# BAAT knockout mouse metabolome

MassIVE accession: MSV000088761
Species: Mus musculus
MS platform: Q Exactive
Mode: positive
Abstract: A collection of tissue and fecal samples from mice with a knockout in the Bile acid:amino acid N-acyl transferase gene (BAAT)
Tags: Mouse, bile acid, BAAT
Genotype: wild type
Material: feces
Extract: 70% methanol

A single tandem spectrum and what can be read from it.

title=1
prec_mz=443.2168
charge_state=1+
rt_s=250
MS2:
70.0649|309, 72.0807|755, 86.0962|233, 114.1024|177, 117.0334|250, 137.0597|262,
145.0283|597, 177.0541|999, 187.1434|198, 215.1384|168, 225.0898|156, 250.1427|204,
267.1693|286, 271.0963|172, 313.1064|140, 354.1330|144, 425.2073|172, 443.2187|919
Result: Ion formula C24H31N2O6+; adduct and structure open.
